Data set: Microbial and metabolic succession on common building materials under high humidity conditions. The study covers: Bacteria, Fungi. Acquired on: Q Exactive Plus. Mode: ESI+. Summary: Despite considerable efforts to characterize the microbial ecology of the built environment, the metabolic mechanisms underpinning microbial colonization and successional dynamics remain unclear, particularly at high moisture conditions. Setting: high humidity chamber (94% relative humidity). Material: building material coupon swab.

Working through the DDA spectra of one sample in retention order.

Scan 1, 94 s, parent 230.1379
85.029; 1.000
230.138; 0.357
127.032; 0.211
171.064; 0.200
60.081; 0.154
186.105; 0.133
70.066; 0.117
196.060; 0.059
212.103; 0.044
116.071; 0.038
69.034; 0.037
Fragments are those of a acylcarnitine. Mass fits CAR 4:1, C11H19NO4, as [M+H]+. The chain is known only by its carbons and double bonds.
Annotated peaks: 230.138 C11H20NO4+ (precursor); 171.064 C8H11O4+; 85.029 C4H5O2+; 70.066 C4H8N+; 60.081 C3H10N+

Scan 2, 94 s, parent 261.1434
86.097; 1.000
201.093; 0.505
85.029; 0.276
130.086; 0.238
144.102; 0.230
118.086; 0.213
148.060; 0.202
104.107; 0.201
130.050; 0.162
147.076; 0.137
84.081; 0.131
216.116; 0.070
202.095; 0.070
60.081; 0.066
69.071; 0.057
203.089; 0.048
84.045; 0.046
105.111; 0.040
C11H21N2O5+; most likely C11H20N2O5 as [M+H]+. No structure assigned. Class: Carboxylic acids and derivatives.
Ranked candidates for C11H20N2O5 [M+H]+: Leu-Glu, CC(C)CC(N)C(=O)NC(CCC(=O)O)C(=O)O: 7%; Isoleucylglutamate, CCC(C)C(N)C(=O)NC(CCC(=O)O)C(=O)O: 4%; none of these: 89%
Annotated peaks: 148.060 C5H10NO4+; 147.076 C5H11N2O3+; 144.102 C7H14NO2+; 130.086 C6H12NO2+; 130.050 C5H8NO3+; 118.086 C5H12NO2+; 104.107 C5H14NO+; 86.097 C5H12N+; 85.029 C4H5O2+; 84.081 C5H10N+; 84.045 C4H6NO+; 69.071 C5H9+; 60.081 C3H10N+

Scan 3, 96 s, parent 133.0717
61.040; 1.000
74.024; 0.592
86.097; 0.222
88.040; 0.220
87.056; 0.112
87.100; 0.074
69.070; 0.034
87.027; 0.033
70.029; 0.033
C3H9N4O2+; most likely C3H8N4O2 as [M+H]+. No structure assigned.
Ranked candidates for C3H8N4O2 [M+H]+: methylenediurea, NC(=O)NCNC(N)=O: 17%; N-methyl-N-[[methyl(nitroso)amino]methyl]nitrous amide, CN(CN(C)N=O)N=O: 6%; none of these: 77%
Annotated peaks: 74.024 C2H4NO2+

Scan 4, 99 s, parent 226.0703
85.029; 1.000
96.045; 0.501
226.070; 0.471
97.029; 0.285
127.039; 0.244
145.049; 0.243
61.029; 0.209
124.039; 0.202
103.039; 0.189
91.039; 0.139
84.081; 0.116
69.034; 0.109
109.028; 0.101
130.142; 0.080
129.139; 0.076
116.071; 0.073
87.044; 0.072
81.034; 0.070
The ion is C10H12NO5+.
Annotated peaks: 226.070 C10H12NO5+ (precursor); 145.049 C6H9O4+; 127.039 C6H7O3+; 124.039 C6H6NO2+; 109.028 C6H5O2+; 103.039 C4H7O3+; 97.029 C5H5O2+; 96.045 C5H6NO+; 91.039 C3H7O3+; 87.044 C4H7O2+; 85.029 C4H5O2+; 81.034 C5H5O+; 69.034 C4H5O+; 61.029 C2H5O2+

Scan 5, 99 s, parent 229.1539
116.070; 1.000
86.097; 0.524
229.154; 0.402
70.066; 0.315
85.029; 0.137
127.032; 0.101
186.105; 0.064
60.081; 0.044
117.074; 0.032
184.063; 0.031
[M+H]+, C11H20N2O3, CCC(C)C(N)C(=O)N1CCCC1C(=O)O, H-Ile-Pro-OH [level 2] The isomer Leucylproline (CC(C)CC(N)C(=O)N1CCCC1C(=O)O) fits about as well. Compound class: Organic acids and derivatives / Carboxylic acids and derivatives.
Annotated peaks: 229.154 C11H21N2O3+ (precursor); 116.070 C5H10NO2+; 86.097 C5H12N+; 70.066 C4H8N+

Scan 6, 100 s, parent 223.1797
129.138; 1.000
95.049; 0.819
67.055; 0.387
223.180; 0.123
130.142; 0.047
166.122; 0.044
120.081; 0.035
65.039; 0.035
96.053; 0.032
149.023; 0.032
C13H23N2O+; most likely C13H22N2O as [M+H]+. No structure assigned.
Ranked candidates for C13H22N2O [M+H]+: Nigragillin, CC=CC=CC(=O)N1CC(C)N(C)CC1C: 28%; 1-(2,4,6-trimethylpiperazin-1-yl)hexa-2,4-dien-1-one, CC=CC=CC(=O)N1C(C)CN(C)CC1C: 10%; none of these: 62%
Annotated peaks: 223.180 C13H23N2O+ (precursor); 166.122 C10H16NO+; 129.138 C7H17N2+; 95.049 C6H7O+; 67.055 C5H7+

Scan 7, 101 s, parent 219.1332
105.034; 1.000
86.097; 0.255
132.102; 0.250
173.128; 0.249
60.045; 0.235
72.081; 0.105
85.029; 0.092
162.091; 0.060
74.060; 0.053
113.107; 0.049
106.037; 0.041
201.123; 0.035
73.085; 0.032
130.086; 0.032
C9H19N2O4+; most likely C9H18N2O4 as [M+H]+. No structure assigned. Class: Carboxylic acids and derivatives.
Ranked candidates for C9H18N2O4 [M+H]+: Serylleucine, CC(C)CC(NC(=O)C(N)CO)C(=O)O: 17%; Ser-Ile, CCC(C)C(NC(=O)C(N)CO)C(=O)O: 13%; none of these: 70%
Annotated peaks: 173.128 C8H17N2O2+; 132.102 C6H14NO2+; 113.107 C6H13N2+; 105.034 C7H5O+; 86.097 C5H12N+; 85.029 C4H5O2+; 74.060 C3H8NO+; 72.081 C4H10N+; 60.045 C2H6NO+

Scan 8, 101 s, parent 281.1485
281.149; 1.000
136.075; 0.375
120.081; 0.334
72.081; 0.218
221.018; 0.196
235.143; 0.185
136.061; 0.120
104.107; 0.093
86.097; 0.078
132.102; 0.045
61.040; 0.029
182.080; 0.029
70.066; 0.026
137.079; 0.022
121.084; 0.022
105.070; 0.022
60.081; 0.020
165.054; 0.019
C14H21N2O4+; most likely C14H20N2O4 as [M+H]+. No structure assigned. Class: Carboxylic acids and derivatives.
Ranked candidates for C14H20N2O4 [M+H]+: Val-Tyr, CC(C)C(N)C(=O)NC(Cc1ccc(O)cc1)C(=O)O: 17%; Tyrosyl-Valine, CC(C)C(NC(=O)C(N)Cc1ccc(O)cc1)C(=O)O: 4%; none of these: 79%
Annotated peaks: 281.149 C14H21N2O4+ (precursor); 235.143 C13H19N2O2+; 182.080 C9H12NO3+; 165.054 C9H9O3+; 136.075 C8H10NO+; 136.061 C4H10NO4+; 132.102 C6H14NO2+; 120.081 C8H10N+; 105.070 C8H9+; 104.107 C5H14NO+; 86.097 C5H12N+; 72.081 C4H10N+; 70.066 C4H8N+; 60.081 C3H10N+

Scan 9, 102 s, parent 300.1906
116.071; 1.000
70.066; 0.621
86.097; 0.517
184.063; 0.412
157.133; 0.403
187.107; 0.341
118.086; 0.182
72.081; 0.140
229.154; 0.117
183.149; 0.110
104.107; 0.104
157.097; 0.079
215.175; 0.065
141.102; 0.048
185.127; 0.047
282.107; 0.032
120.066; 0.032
C14H26N3O4+; most likely C14H25N3O4 as [M+H]+. No structure assigned.
Annotated peaks: 229.154 C11H21N2O3+; 215.175 C11H23N2O2+; 187.107 C8H15N2O3+; 183.149 C10H19N2O+; 157.133 C8H17N2O+; 157.097 C7H13N2O2+; 141.102 C7H13N2O+; 118.086 C5H12NO2+; 116.071 C5H10NO2+; 104.107 C5H14NO+; 86.097 C5H12N+; 72.081 C4H10N+; 70.066 C4H8N+

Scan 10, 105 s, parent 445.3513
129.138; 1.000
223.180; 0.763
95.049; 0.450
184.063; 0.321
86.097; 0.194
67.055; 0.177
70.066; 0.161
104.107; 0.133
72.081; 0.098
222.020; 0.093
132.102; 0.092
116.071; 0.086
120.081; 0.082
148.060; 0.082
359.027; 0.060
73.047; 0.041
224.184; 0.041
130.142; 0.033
The ion is C26H45N4O2+.
Annotated peaks: 223.180 C13H23N2O+; 184.063 C11H8N2O+•; 132.102 C6H14NO2+; 129.138 C7H17N2+; 120.081 C8H10N+; 116.071 C5H10NO2+; 104.107 C5H14NO+; 95.049 C6H7O+; 86.097 C5H12N+; 72.081 C4H10N+; 70.066 C4H8N+; 67.055 C5H7+

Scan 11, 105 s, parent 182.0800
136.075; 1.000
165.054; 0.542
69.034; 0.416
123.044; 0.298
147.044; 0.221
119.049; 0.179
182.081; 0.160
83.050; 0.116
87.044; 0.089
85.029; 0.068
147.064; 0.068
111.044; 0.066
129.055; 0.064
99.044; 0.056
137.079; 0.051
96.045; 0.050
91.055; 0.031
[M+H]+ of C9H11NO3. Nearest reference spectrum Tyrosine, c1cc(CC(N)C(=O)O)ccc1O; the fit is partial, so an isomer is as likely. Belongs to Organic acids and derivatives > Carboxylic acids and derivatives.
Annotated peaks: 182.081 C9H12NO3+ (precursor); 165.054 C9H9O3+; 147.044 C9H7O2+; 136.075 C8H10NO+; 123.044 C7H7O2+; 119.049 C8H7O+; 91.055 C7H7+

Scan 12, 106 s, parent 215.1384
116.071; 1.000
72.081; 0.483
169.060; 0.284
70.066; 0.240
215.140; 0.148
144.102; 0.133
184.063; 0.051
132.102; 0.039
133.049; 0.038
Tentative: Valylproline (C10H18N2O3, [M+H]+), O=C(C(N)C(C)C)N1CCCC1C(=O)O, or a close isomer. Compound class: Organic acids and derivatives > Carboxylic acids and derivatives.
Annotated peaks: 215.140 C10H19N2O3+ (precursor); 116.071 C5H10NO2+; 72.081 C4H10N+; 70.066 C4H8N+

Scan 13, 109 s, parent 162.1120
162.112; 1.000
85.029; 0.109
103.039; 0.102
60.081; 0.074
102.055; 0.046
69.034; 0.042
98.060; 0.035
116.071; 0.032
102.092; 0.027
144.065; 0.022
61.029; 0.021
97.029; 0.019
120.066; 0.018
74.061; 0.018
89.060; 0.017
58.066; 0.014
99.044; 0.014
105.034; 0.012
The ion is C7H16NO3+.
Annotated peaks: 162.112 C7H16NO3+ (precursor); 120.066 C4H10NO3+; 116.071 C5H10NO2+; 103.039 C4H7O3+; 102.092 C5H12NO+; 102.055 C4H8NO2+; 99.044 C5H7O2+; 98.060 C5H8NO+; 89.060 C4H9O2+; 85.029 C4H5O2+; 74.061 C3H8NO+; 69.034 C4H5O+; 61.029 C2H5O2+; 60.081 C3H10N+; 58.066 C3H8N+

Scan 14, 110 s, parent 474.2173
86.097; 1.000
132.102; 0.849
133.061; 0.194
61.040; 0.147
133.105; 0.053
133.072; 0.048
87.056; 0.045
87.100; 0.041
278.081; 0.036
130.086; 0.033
Unassigned.

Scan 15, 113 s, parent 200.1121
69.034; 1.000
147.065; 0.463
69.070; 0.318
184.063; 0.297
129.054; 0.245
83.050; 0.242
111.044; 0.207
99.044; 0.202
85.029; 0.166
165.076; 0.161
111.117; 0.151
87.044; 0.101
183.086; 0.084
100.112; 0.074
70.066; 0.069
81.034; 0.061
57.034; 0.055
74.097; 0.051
The ion is C6H18NO6+. Class: Organooxygen compounds.
Annotated peaks: 183.086 C6H15O6+; 165.076 C6H13O5+; 147.065 C6H11O4+; 129.054 C6H9O3+; 111.044 C6H7O2+; 99.044 C5H7O2+; 87.044 C4H7O2+; 85.029 C4H5O2+; 83.050 C5H7O+; 81.034 C5H5O+; 69.070 C5H9+; 69.034 C4H5O+; 57.034 C3H5O+

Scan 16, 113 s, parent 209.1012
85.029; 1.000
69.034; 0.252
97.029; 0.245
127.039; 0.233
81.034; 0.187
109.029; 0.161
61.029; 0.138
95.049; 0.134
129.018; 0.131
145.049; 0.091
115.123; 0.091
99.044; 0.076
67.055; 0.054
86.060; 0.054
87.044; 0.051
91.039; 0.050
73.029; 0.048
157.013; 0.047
C8H17O6+; most likely C8H16O6 as [M+H]+. No structure assigned. Class: Organooxygen compounds.
Ranked candidates for C8H16O6 [M+H]+: Eleutheroside C, CCOC1OC(CO)C(O)C(O)C1O: 35%; none of these: 65%
Annotated peaks: 145.049 C6H9O4+; 129.018 C5H5O4+; 127.039 C6H7O3+; 109.029 C6H5O2+; 99.044 C5H7O2+; 97.029 C5H5O2+; 95.049 C6H7O+; 91.039 C3H7O3+; 87.044 C4H7O2+; 85.029 C4H5O2+; 81.034 C5H5O+; 73.029 C3H5O2+; 69.034 C4H5O+; 67.055 C5H7+; 61.029 C2H5O2+

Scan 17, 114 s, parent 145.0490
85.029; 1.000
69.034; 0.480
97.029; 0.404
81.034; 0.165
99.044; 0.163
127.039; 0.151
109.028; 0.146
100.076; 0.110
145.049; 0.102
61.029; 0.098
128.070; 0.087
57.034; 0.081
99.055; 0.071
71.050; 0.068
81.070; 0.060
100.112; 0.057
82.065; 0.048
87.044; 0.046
The ion is C6H9O4+. May be an in-source fragment.
Annotated peaks: 145.049 C6H9O4+ (precursor); 127.039 C6H7O3+; 109.028 C6H5O2+; 99.044 C5H7O2+; 97.029 C5H5O2+; 87.044 C4H7O2+; 85.029 C4H5O2+; 81.034 C5H5O+; 71.050 C4H7O+; 69.034 C4H5O+; 61.029 C2H5O2+; 57.034 C3H5O+

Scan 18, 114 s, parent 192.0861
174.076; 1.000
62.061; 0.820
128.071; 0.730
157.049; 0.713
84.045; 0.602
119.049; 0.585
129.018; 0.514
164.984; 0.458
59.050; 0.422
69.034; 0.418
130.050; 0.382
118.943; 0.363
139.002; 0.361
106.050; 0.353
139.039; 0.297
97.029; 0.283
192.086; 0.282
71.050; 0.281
C7H14NO5+; most likely C7H13NO5 as [M+H]+. No structure assigned.
Annotated peaks: 192.086 C7H14NO5+ (precursor); 174.076 C7H12NO4+; 157.049 C7H9O4+; 139.039 C7H7O3+; 130.050 C5H8NO3+; 129.018 C5H5O4+; 128.071 C6H10NO2+; 106.050 C3H8NO3+; 97.029 C5H5O2+; 84.045 C4H6NO+; 71.050 C4H7O+; 69.034 C4H5O+; 62.061 C2H8NO+; 59.050 C3H7O+

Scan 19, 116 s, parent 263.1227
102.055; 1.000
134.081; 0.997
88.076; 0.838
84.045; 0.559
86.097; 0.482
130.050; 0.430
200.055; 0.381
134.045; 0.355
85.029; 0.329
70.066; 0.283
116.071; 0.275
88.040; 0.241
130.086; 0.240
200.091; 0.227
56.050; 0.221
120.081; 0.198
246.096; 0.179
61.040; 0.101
C10H19N2O6+; most likely C10H18N2O6 as [M+H]+. No structure assigned. Class: Carboxylic acids and derivatives.
Ranked candidates for C10H18N2O6 [M+H]+: COCCC(NC(=O)CCC(N)C(=O)O)C(=O)O (in silico): 21%; none of these: 79%
Annotated peaks: 246.096 C10H16NO6+; 200.091 C9H14NO4+; 200.055 C8H10NO5+; 134.081 C5H12NO3+; 134.045 C4H8NO4+; 130.086 C6H12NO2+; 130.050 C5H8NO3+; 120.081 C8H10N+; 116.071 C5H10NO2+; 102.055 C4H8NO2+; 88.076 C4H10NO+; 88.040 C3H6NO2+; 86.097 C5H12N+; 85.029 C4H5O2+; 84.045 C4H6NO+; 70.066 C4H8N+; 56.050 C3H6N+

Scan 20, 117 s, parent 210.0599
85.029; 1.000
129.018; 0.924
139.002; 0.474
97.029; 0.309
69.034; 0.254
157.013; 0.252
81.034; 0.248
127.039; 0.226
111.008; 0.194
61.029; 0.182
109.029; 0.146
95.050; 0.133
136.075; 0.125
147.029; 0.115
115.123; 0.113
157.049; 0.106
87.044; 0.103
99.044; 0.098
C6H12NO7+; most likely C6H8O7 as [M+NH4]+. No structure assigned.
Ranked candidates for C6H8O7 [M+NH4]+: Citric acid, O=C(O)CC(O)(CC(=O)O)C(=O)O: 49%; 2-(dioxiran-3-ylmethyl)-2-hydroxybutanedioic acid, O=C(O)CC(O)(CC1OO1)C(=O)O: 5%; 4,5-dehydro-glucuronic acid, O=C(O)C1=C(O)C(O)C(O)C(O)O1: 3%; Glucaro-1,4-lactone, O=C1OC(C(O)C(=O)O)C(O)C1O: 3%; none of these: 40%
Annotated peaks: 157.013 C6H5O5+; 147.029 C5H7O5+; 129.018 C5H5O4+; 111.008 C5H3O3+; 99.044 C5H7O2+; 97.029 C5H5O2+; 87.044 C4H7O2+; 85.029 C4H5O2+; 81.034 C5H5O+; 69.034 C4H5O+; 61.029 C2H5O2+

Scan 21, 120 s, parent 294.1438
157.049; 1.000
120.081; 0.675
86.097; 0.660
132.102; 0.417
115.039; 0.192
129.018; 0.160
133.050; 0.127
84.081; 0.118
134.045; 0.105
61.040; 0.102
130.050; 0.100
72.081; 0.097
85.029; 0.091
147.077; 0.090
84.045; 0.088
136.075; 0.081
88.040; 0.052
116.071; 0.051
C14H20N3O4+; most likely C14H19N3O4 as [M+H]+. No structure assigned.
Annotated peaks: 157.049 C7H9O4+; 147.077 C5H11N2O3+; 136.075 C8H10NO+; 134.045 C4H8NO4+; 133.050 C5H9O4+; 132.102 C6H14NO2+; 130.050 C5H8NO3+; 129.018 C5H5O4+; 120.081 C8H10N+; 116.071 C5H10NO2+; 115.039 C5H7O3+; 88.040 C3H6NO2+; 86.097 C5H12N+; 85.029 C4H5O2+; 84.081 C5H10N+; 84.045 C4H6NO+; 72.081 C4H10N+

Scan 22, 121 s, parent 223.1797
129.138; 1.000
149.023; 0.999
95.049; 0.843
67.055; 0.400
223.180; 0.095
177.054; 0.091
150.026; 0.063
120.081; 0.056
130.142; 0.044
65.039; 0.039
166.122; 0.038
C13H23N2O+; most likely C13H22N2O as [M+H]+. No structure assigned.
Ranked candidates for C13H22N2O [M+H]+: Nigragillin, CC=CC=CC(=O)N1CC(C)N(C)CC1C: 28%; 1-(2,4,6-trimethylpiperazin-1-yl)hexa-2,4-dien-1-one, CC=CC=CC(=O)N1C(C)CN(C)CC1C: 10%; none of these: 62%
Annotated peaks: 223.180 C13H23N2O+ (precursor); 129.138 C7H17N2+; 120.081 C8H10N+; 95.049 C6H7O+; 67.055 C5H7+

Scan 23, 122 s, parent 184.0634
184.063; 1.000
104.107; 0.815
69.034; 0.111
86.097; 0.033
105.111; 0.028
The ion is C5H14NO4S+. Class: Organic sulfuric acids and derivatives.
Annotated peaks: 184.063 C5H14NO4S+ (precursor); 104.107 C5H14NO+; 86.097 C5H12N+; 69.034 C4H5O+

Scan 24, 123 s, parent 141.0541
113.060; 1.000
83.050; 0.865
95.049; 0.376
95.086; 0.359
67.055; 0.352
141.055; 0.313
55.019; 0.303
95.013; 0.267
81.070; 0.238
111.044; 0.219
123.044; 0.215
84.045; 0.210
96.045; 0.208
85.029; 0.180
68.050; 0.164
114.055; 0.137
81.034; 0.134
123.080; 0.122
The ion is C7H9O3+.
Annotated peaks: 141.055 C7H9O3+ (precursor); 123.044 C7H7O2+; 113.060 C6H9O2+; 111.044 C6H7O2+; 95.049 C6H7O+; 95.013 C5H3O2+; 85.029 C4H5O2+; 83.050 C5H7O+; 81.034 C5H5O+; 67.055 C5H7+; 55.019 C3H3O+

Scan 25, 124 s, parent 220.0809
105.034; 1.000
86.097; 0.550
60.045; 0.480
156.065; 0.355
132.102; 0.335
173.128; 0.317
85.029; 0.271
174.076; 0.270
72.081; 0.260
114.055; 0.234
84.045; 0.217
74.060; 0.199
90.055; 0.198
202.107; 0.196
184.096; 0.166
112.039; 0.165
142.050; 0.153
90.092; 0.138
C8H14NO6+; most likely C8H13NO6 as [M+H]+. No structure assigned.
Ranked candidates for C8H13NO6 [M+H]+: CC(=O)NC1C(=O)OC(CO)C(O)C1O: 39%; 2-(1-carboxyethylamino)pentanedioic acid, CC(NC(CCC(=O)O)C(=O)O)C(=O)O: 20%; none of these: 41%
Annotated peaks: 174.076 C7H12NO4+; 156.065 C7H10NO3+; 142.050 C6H8NO3+; 132.102 C6H14NO2+; 114.055 C5H8NO2+; 112.039 C5H6NO2+; 105.034 C7H5O+; 90.092 C4H12NO+; 90.055 C3H8NO2+; 86.097 C5H12N+; 85.029 C4H5O2+; 84.045 C4H6NO+; 74.060 C3H8NO+; 72.081 C4H10N+; 60.045 C2H6NO+

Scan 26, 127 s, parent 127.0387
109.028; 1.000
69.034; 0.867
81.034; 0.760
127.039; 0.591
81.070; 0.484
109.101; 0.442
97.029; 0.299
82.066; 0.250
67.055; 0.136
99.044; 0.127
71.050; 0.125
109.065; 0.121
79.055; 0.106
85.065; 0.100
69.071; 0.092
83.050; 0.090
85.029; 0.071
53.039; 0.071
The ion is C6H7O3+.
Annotated peaks: 127.039 C6H7O3+ (precursor); 109.028 C6H5O2+; 99.044 C5H7O2+; 97.029 C5H5O2+; 85.029 C4H5O2+; 83.050 C5H7O+; 81.034 C5H5O+; 71.050 C4H7O+; 69.034 C4H5O+; 53.039 C4H5+

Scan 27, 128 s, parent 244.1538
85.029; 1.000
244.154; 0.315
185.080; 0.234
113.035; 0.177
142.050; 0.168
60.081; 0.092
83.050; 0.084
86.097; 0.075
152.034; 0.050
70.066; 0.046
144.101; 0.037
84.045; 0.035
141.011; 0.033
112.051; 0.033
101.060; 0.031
acylcarnitine; CAR 5:1; C12H21NO4; [M+H]+.
Annotated peaks: 244.154 C12H22NO4+ (precursor); 185.080 C9H13O4+; 142.050 C6H8NO3+; 86.097 C5H12N+; 85.029 C4H5O2+; 83.050 C5H7O+; 70.066 C4H8N+; 60.081 C3H10N+

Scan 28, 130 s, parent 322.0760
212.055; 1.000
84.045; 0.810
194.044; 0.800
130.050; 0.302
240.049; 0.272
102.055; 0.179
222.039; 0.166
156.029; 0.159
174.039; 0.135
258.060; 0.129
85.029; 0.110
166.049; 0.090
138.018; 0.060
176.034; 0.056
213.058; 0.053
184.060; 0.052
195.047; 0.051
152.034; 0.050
C11H16NO10+; most likely C11H15NO10 as [M+H]+. No structure assigned. Class: Carboxylic acids and derivatives.
Ranked candidates for C11H15NO10 [M+H]+: O=C(O)CCC(NC(=O)CC(O)(CC(=O)O)C(=O)O)C(=O)O: 30%; O=C(O)CCC(NC(=O)C(O)(CC(=O)O)CC(=O)O)C(=O)O: 23%; NC(CCC(=O)O)C(=O)OC(CC(=O)O)(CC(=O)O)C(=O)O: 5%; none of these: 42%
Annotated peaks: 258.060 C10H12NO7+; 240.049 C10H10NO6+; 222.039 C10H8NO5+; 212.055 C9H10NO5+; 194.044 C9H8NO4+; 184.060 C8H10NO4+; 176.034 C9H6NO3+; 174.039 C6H8NO5+; 166.049 C8H8NO3+; 156.029 C6H6NO4+; 152.034 C7H6NO3+; 138.018 C6H4NO3+; 130.050 C5H8NO3+; 102.055 C4H8NO2+; 85.029 C4H5O2+; 84.045 C4H6NO+

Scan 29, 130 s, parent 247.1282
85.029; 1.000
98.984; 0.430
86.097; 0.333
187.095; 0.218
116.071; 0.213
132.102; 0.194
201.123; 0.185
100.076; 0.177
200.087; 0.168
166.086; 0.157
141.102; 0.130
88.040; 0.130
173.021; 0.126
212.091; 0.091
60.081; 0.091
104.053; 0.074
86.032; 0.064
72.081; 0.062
C10H19N2O5+; most likely C10H18N2O5 as [M+H]+. No structure assigned. Class: Carboxylic acids and derivatives.
Annotated peaks: 212.091 C10H14NO4+; 201.123 C9H17N2O3+; 166.086 C9H12NO2+; 141.102 C7H13N2O+; 132.102 C6H14NO2+; 116.071 C5H10NO2+; 100.076 C5H10NO+; 88.040 C3H6NO2+; 86.097 C5H12N+; 85.029 C4H5O2+; 72.081 C4H10N+; 60.081 C3H10N+
